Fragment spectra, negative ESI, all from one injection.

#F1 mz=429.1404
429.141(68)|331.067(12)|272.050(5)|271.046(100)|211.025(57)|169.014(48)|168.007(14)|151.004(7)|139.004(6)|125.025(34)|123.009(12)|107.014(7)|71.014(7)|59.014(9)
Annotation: Likely formula C19H26O11 ([M-H]-, ion C19H25O11-). Estimated probability 1.00. Collision energy 27.5.
Peak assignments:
- 59.014 C2H3O2-
- 71.014 C3H3O2-
- 125.025 C6H5O3-
- 168.007 C7H4O5-•
- 169.014 C7H5O5-
- 211.025 C9H7O6-
- 271.046 C11H11O8- (C8H14O3 lost)
- 331.067 C13H15O10- (C6H10O lost)
- 429.141 C19H25O11- (precursor)
Chance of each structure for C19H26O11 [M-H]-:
- 13% O=C(OCC1OC(OC2CCCCC2O)C(O)C(O)C1O)c1cc(O)c(O)c(O)c1 (in silico)
- 87% something else

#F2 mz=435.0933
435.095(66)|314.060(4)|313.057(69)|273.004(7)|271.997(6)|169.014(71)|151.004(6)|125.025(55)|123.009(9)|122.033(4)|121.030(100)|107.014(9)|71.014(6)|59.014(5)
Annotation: Composition C20H19O11-; not identified further. Estimated probability 1.00. Collision energy 27.5.
Peak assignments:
- 59.014 C2H3O2-
- 71.014 C3H3O2-
- 121.030 C7H5O2-
- 125.025 C6H5O3-
- 169.014 C7H5O5-
- 313.057 C13H13O9- (C7H6O2 lost)
- 435.095 C20H19O11- (precursor)

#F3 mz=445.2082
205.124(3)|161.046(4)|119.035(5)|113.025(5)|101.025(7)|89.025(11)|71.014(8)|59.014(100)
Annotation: Likely formula C21H34O10 ([M-H]-, ion C21H33O10-). Likely class: Prenol lipids. Estimated probability 0.72. Collision energy 27.5.
Peak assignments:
- 59.014 C2H3O2-
- 71.014 C3H3O2-
- 89.025 C3H5O3-
- 101.025 C4H5O3-
- 113.025 C5H5O3-
- 119.035 C4H7O4-
Chance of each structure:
- 5% CC(C=CC1(O)C(C)(C)CC(OC2OC(CO)C(O)C(O)C2O)CC1(C)O)=CC(=O)O as [M-H]-
- 4% CC(=O)C=CC=C1C(C)(C)CC(OC2OC(CO)C(O)C(O)C2O)CC1(C)O as [M+HCOO]-
- 3% CC(=CCC(COC1OC(CO)C(O)C(O)C1O)C(C)C(=O)O)CC1CC(C)C(=O)O1 as [M-H]-
- 88% something else

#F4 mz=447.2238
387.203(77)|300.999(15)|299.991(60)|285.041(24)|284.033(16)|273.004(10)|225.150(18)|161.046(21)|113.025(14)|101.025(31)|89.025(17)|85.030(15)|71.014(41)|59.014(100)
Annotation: Composition C21H35O10-; not identified further. Estimated probability 1.00. Collision energy 27.5.
Peak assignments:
- 59.014 C2H3O2-
- 71.014 C3H3O2-
- 85.030 C4H5O2-
- 89.025 C3H5O3-
- 101.025 C4H5O3-
- 113.025 C5H5O3-
- 161.046 C6H9O5-
- 225.150 C13H21O3-
- 387.203 C19H31O8- (C2H4O2 lost)

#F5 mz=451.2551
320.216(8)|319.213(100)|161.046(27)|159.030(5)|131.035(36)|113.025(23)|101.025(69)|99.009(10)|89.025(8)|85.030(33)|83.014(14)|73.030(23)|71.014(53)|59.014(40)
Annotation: Composition C21H39O10-; not identified further. Likely class: Fatty Acyls. Estimated probability 1.00. Collision energy 27.5.
Peak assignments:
- 59.014 C2H3O2-
- 71.014 C3H3O2-
- 73.030 C3H5O2-
- 83.014 C4H3O2-
- 85.030 C4H5O2-
- 89.025 C3H5O3-
- 99.009 C4H3O3-
- 101.025 C4H5O3-
- 113.025 C5H5O3-
- 131.035 C5H7O4-
- 159.030 C6H7O5-
- 161.046 C6H9O5-
- 319.213 C16H31O6- (C5H8O4 lost)

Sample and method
Organism listed for the study: Punica granatum
Mass spectrometer: Q Exactive
Dataset: Reference metabolome of Punica granatum, several tissues, redundant spectra removed
